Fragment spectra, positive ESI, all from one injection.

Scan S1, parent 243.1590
strong (>30%): 81.0341 [C5H5O+ loss of C8H18O3] 83.0861 [C6H11+ loss of C7H12O4] 193.1223 [C12H17O2+ loss of CH6O2] 211.1328 [C12H19O3+ loss of CH4O]
medium (5-30%): 81.0705 [C6H9+ loss of C7H14O4] 83.0497 [C5H7O+ loss of C8H16O3] 91.0547 [C7H7+ loss of C6H16O4] 93.0704 [C7H9+ loss of C6H14O4] 95.0496 [C6H7O+ loss of C7H16O3] 105.0702 [C8H9+ loss of C5H14O4] 111.0820 119.0858 [C9H11+ loss of C4H12O4] 121.1013 131.0856 [C10H11+ loss of C3H12O4] 133.1014 [C10H13+ loss of C3H10O4] 147.1168 [C11H15+ loss of C2H8O4] 149.0962 [C10H13O+ loss of C3H10O3] 157.1012 [C12H13+ loss of CH10O4] 175.1117 [C12H15O+ loss of CH8O3] 194.1259 212.1361 225.1484 [C13H21O3+ loss of H2O]
Result: Likely formula C13H22O4 ([M+H]+, ion C13H23O4+). Retention time: 231 s.

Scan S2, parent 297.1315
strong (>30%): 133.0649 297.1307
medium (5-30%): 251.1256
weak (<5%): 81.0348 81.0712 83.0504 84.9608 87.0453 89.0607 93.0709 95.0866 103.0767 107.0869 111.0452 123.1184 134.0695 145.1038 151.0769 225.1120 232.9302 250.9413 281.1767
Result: Not annotated. Retention time: 245 s.

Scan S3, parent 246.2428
strong (>30%): 246.2426 [C14H32NO2+ precursor]
medium (5-30%): 87.0446 [C4H7O2+ loss of C10H25N] 88.0762 228.2319 [C14H30NO+ loss of H2O]
weak (<5%): 101.0602 [C5H9O2+ loss of C9H23N] 102.0919 106.0878 114.0925 124.0873 172.0968 186.1127 229.2367
Result: The ion is C14H32NO2+. Class: Fatty Acyls. Retention time: 223 s.

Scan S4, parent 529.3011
strong (>30%): 275.2003 [C18H27O2+] 349.2370 [C21H33O4+ loss of C6H12O6]
medium (5-30%): 81.0713 91.0556 93.0704 [C7H9+] 95.0870 105.0703 [C8H9+] 119.0872 121.1028 131.0873 133.1014 [C10H13+] 145.1031 147.1189 159.1190 163.1139 257.1900 [C18H25O+] 276.2033 293.2160 350.2411
weak (<5%): 107.0870 109.0663 121.0663
Result: The ion is C27H45O10+. This ion alone may not settle the call. Retention time: 245 s.

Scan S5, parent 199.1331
strong (>30%): 111.0444 [C6H7O2+ loss of C5H12O] 181.1223 [C11H17O2+ loss of H2O]
medium (5-30%): 81.0704 [C6H9+ loss of C5H10O3] 93.0704 [C7H9+ loss of C4H10O3] 95.0860 [C7H11+ loss of C4H8O3] 107.0859 [C8H11+ loss of C3H8O3] 112.0476 125.0598 [C7H9O2+ loss of C4H10O] 128.9509 135.0806 [C9H11O+ loss of C2H8O2] 135.1168 [C10H15+ loss of CH2O2 + H2O] 145.1012 [C11H13+ loss of 3 H2O] 146.9615 153.1274 [C10H17O+ loss of CH2O2] 158.1539 163.1117 [C11H15O+ loss of 2 H2O] 182.1258
weak (<5%): 83.0498 [C5H7O+ loss of C6H12O2] 85.0653 100.0764 109.1016 139.0753 [C8H11O2+ loss of C3H8O]
Result: The ion is C11H19O3+. Retention time: 243 s.

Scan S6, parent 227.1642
strong (>30%): 81.0704 [C6H9+ loss of C7H14O3] 83.0862 [C6H11+ loss of C7H12O3] 90.9771 93.0704 [C7H9+ loss of C6H14O3] 95.0860 [C7H11+ loss of C6H12O3] 107.0871 109.1015 [C8H13+ loss of C5H10O3] 133.1013 [C10H13+ loss of C3H10O3] 135.1170 [C10H15+ loss of C3H8O3] 175.1481
medium (5-30%): 79.0557 91.0557 97.0662 119.0872 121.1025 147.1188 149.1327 [C11H17+ loss of C2H6O3] 159.1167 [C12H15+ loss of CH8O3] 163.9425 193.1613 209.1568 212.0684
Result: The ion is C13H23O3+. Retention time: 247 s.

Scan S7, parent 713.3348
strong (>30%): 713.3346 [C33H54NaO15+ precursor]
medium (5-30%): 551.2816 [C27H44NaO10+ loss of C6H10O5] 552.2858 553.2996
weak (<5%): 81.0713 142.0712 180.9506 186.0330 203.0548 [C8H11O6+] 259.0812 [C11H15O7+] 280.8699 292.9314 347.0971 363.0960 365.1092 [C14H21O11+] 389.2356 493.1626
Result: Likely formula C33H54O15 ([M+Na]+, ion C33H54NaO15+). Retention time: 246 s.

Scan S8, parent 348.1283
strong (>30%): 84.0450 [C4H6NO+] 85.0290 [C4H5O2+] 103.0394 [C4H7O3+] 126.0567 348.1283 [C14H22NO9+ precursor]
medium (5-30%): 81.0713 91.0552 [C7H7+] 95.0871 105.0715 107.0870 109.0297 119.0872 127.0391 [C6H7O3+] 133.1029 145.0495 [C6H9O4+] 145.1032 168.0678 169.0517 186.0759 [C8H12NO4+ loss of C6H10O5] 204.0892 257.1938 275.2056
Result: The ion is C14H22NO9+. This ion alone may not settle the call. Retention time: 220 s.

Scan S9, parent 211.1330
strong (>30%): 81.0341 [C5H5O+ loss of C7H14O2] 81.0705 [C6H9+ loss of C6H10O3] 83.0498 [C5H7O+ loss of C7H12O2] 83.0861 [C6H11+ loss of C6H8O3] 91.0547 [C7H7+ loss of C5H12O3] 95.0496 [C6H7O+ loss of C6H12O2] 147.1169 [C11H15+ loss of CH2O2 + H2O] 175.1141 193.1222 [C12H17O2+ loss of H2O] 211.1329 [C12H19O3+ precursor]
medium (5-30%): 79.0556 93.0705 [C7H9+ loss of C5H10O3] 95.0859 [C7H11+ loss of C5H8O3] 105.0702 [C8H9+ loss of C4H10O3] 111.0821 119.0872 121.1015 129.0702 [C10H9+ loss of C2H10O3] 130.0880 131.0875 133.1011 [C10H13+ loss of C2H6O3] 157.1013 [C12H13+ loss of 3 H2O]
Result: The ion is C12H19O3+. Retention time: 229 s.

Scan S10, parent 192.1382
strong (>30%): 119.0494 [C8H7O+ loss of C4H11N] 192.1382 [C12H18NO+ precursor]
medium (5-30%): 81.0341 [C5H5O+ loss of C7H13N] 100.0761 [C5H10NO+ loss of C7H8] 120.0527 135.0441
weak (<5%): 87.0447 91.0547 95.0495 105.0703 107.9603 109.0652 128.0192 133.0648
Result: The ion is C12H18NO+. Class: Benzene and substituted derivatives. Retention time: 233 s.

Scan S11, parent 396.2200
strong (>30%): 85.0289 [C4H5O2+] 87.0091 97.0299 105.0186 [C3H5O4+] 109.0300 127.0391 [C6H7O3+] 145.0495 [C6H9O4+] 231.0501
medium (5-30%): 81.0341 [C5H5O+] 81.0711 [C6H9+] 86.0332 99.0445 [C5H7O2+] 128.0441 159.0290 [C6H7O5+] 189.0419 249.0644
weak (<5%): 97.1025 146.0543 147.0303 189.1142 213.0421 232.0564
Result: Likely formula C17H30O9 ([M+NH4]+, ion C17H34NO9+). Class: Fatty Acyls. Retention time: 221 s.
Possible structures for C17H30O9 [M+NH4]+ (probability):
- 17% CCCCCCCCOC1OC(COC(=O)CC(=O)O)C(O)C(O)C1O (in silico)
- 83% not listed

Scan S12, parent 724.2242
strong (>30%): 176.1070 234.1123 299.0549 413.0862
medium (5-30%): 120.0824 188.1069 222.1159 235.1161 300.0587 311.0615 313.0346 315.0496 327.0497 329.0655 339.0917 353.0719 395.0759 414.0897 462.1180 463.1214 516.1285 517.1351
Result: Unassigned. Retention time: 227 s.

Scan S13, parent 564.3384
strong (>30%): 159.1167 [C12H15+] 255.1590 [C14H23O4+] 269.1746 [C15H25O4+] 349.2370
medium (5-30%): 79.0548 [C6H7+] 81.0705 [C6H9+] 93.0704 [C7H9+] 95.0860 [C7H11+] 97.0663 107.0859 [C8H11+] 119.0858 [C9H11+] 121.1014 133.1030 135.1169 [C10H15+] 145.1012 [C11H13+] 149.1324 [C11H17+] 177.1274 [C12H17O+] 195.1411 270.1827 275.2002 [C18H27O2+] 350.2402 367.2480 [C21H35O5+ loss of C6H15NO6]
Result: Likely formula C27H46O11 ([M+NH4]+, ion C27H50NO11+). Retention time: 237 s.

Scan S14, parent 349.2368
strong (>30%): 81.0705 [C6H9+] 93.0705 [C7H9+] 95.0870 105.0702 [C8H9+] 107.0860 [C8H11+] 119.0872 133.1013 [C10H13+] 147.1168 [C11H15+] 259.2055 [C18H27O+ loss of C3H6O3] 275.2003 [C18H27O2+ loss of C3H6O2]
medium (5-30%): 79.0549 [C6H7+] 91.0556 109.1018 [C8H13+] 121.1013 131.0856 [C10H11+] 135.1187 145.1032 149.1327 [C11H17+] 159.1169 [C12H15+ loss of C9H18O4] 161.1323 [C12H17+ loss of C9H16O4] 241.1944 [C18H25+ loss of C3H8O4] 276.2034
Result: The ion is C21H33O4+. Retention time: 245 s.
Possible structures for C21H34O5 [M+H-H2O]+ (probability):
- 38% CCC=CCC1C(=O)C=CC1CCCCCCCC(=O)OCC(O)CO
- 62% not listed

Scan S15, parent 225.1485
strong (>30%): 81.0341 [C5H5O+ loss of C8H16O2] 81.0705 [C6H9+ loss of C7H12O3] 83.0861 [C6H11+ loss of C7H10O3] 90.9772 95.0496 [C6H7O+ loss of C7H14O2] 158.0812 193.1223 [C12H17O2+ loss of CH4O]
medium (5-30%): 83.0498 [C5H7O+ loss of C8H14O2] 91.0547 [C7H7+ loss of C6H14O3] 95.0860 [C7H11+ loss of C6H10O3] 97.0289 [C5H5O2+ loss of C8H16O] 105.0703 [C8H9+ loss of C5H12O3] 111.0808 [C7H11O+ loss of C6H10O2] 119.0873 121.1030 129.0715 133.1014 [C10H13+ loss of C3H8O3] 147.1169 [C11H15+ loss of C2H6O3] 157.1010 [C12H13+ loss of CH8O3] 175.1118 [C12H15O+ loss of CH6O2] 181.1225 [C11H17O2+ loss of C2H4O] 194.1285
Result: Likely formula C13H20O3 ([M+H]+, ion C13H21O3+). Retention time: 235 s.
Possible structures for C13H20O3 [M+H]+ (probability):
- 35% methyl 8-(furan-2-yl)octanoate, COC(=O)CCCCCCCc1ccco1
- 65% not listed

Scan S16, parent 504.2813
strong (>30%): 81.0704 [C6H9+] 85.0290 [C4H5O2+] 95.0859 [C7H11+] 97.0289 [C5H5O2+] 105.0186 [C3H5O4+] 107.0861 [C8H11+] 109.1014 [C8H13+] 121.1014 127.0391 [C6H7O3+] 135.1168 [C10H15+] 145.0495 [C6H9O4+] 147.1187 203.1796 [C15H23+] 231.0504 [C9H11O7+]
medium (5-30%): 87.0091 93.0704 [C7H9+] 109.0286 [C6H5O2+] 123.1170 [C9H15+] 149.1324 [C11H17+] 205.1981 281.1741 [C16H25O4+] 299.0543
Result: Likely formula C24H38O10 ([M+NH4]+, ion C24H42NO10+). Retention time: 230 s.

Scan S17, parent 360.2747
strong (>30%): 79.0548 [C6H7+] 81.0704 [C6H9+] 93.0703 [C7H9+] 95.0860 [C7H11+] 107.0859 [C8H11+] 121.1028 125.0962 [C8H13O+] 133.1013 [C10H13+] 159.1169 [C12H15+] 173.1174 [C9H17O3+ loss of C10H21NO2] 195.1379 [C12H19O2+ loss of C7H19NO3] 227.1639 [C13H23O3+ loss of C6H15NO2] 275.2003 [C18H27O2+ loss of CH11NO3]
medium (5-30%): 97.1017 [C7H13+] 109.1016 [C8H13+] 135.1167 [C10H15+] 149.1344 153.1274 [C10H17O+] 177.1273 [C12H17O+ loss of C7H21NO4] 189.1120 [C9H17O4+ loss of C10H21NO] 228.1676 276.2084 [C18H28O2+•]
Result: Likely formula C19H34O5 ([M+NH4]+, ion C19H38NO5+). Retention time: 248 s.

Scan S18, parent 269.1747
strong (>30%): 81.0705 [C6H9+ loss of C9H16O4] 93.0703 [C7H9+ loss of C8H16O4] 95.0860 [C7H11+ loss of C8H14O4] 107.0871 149.1325 [C11H17+ loss of C4H8O4] 159.1190 269.1745 [C15H25O4+ precursor]
medium (5-30%): 79.0548 [C6H7+ loss of C9H18O4] 83.0869 91.0557 97.0663 99.0819 109.1022 [C8H13+ loss of C7H12O4] 111.0821 117.0715 121.1014 131.0871 133.1014 [C10H13+ loss of C5H12O4] 135.1169 [C10H15+ loss of C5H10O4] 177.1274 [C12H17O+ loss of C3H8O3] 186.1152 195.1380 [C12H19O2+ loss of C3H6O2]
Result: The ion is C15H25O4+. Retention time: 232 s.

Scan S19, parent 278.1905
strong (>30%): 91.0547 [C7H7+ loss of C13H17N] 233.1323 [C18H17+ loss of C2H7N] 278.1901 [C20H24N+ precursor]
medium (5-30%): 84.0813 [C5H10N+ loss of C15H14] 105.0702 [C8H9+ loss of C12H15N] 117.0701 [C9H9+ loss of C11H15N] 155.0854 [C12H11+ loss of C8H13N] 191.0854 [C15H11+ loss of C5H13N] 205.1010 [C16H13+ loss of C4H11N] 218.1089 [C17H14+•] 234.1356
weak (<5%): 92.0580 106.0736 118.0735 129.0700 [C10H9+ loss of C10H15N] 172.0968 178.0777 179.0853 [C14H11+ loss of C6H13N] 192.0891 193.1014 204.0930 219.1124
Result: The ion is C20H24N+. Class: Dibenzocycloheptenes. Retention time: 228 s.

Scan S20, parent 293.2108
strong (>30%): 87.0446 [C4H7O2+] 107.0859 [C8H11+ loss of C10H18O3] 113.0599 [C6H9O2+ loss of C12H20O] 133.1013 [C10H13+ loss of C8H16O3] 275.2003 [C18H27O2+ loss of H2O]
medium (5-30%): 79.0548 [C6H7+] 81.0705 [C6H9+] 93.0704 [C7H9+] 95.0870 97.0652 [C6H9O+ loss of C12H20O2] 97.1015 [C7H13+ loss of C11H16O3] 105.0715 119.0871 125.0964 [C8H13O+ loss of C10H16O2] 131.0873 145.1027 149.0961 [C10H13O+ loss of C8H16O2] 151.1135 163.1138 257.1940 276.2048 293.2102 [C18H29O3+ precursor]
Result: The ion is C18H29O3+. Retention time: 246 s.

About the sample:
Species: Zea mays
Acquired on: Q-Exactive
Study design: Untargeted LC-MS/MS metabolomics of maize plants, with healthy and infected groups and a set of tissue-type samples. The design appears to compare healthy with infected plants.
Health: healthy
Method: Q-Exactive LC-MS/MS
Title: 3D-Maize I
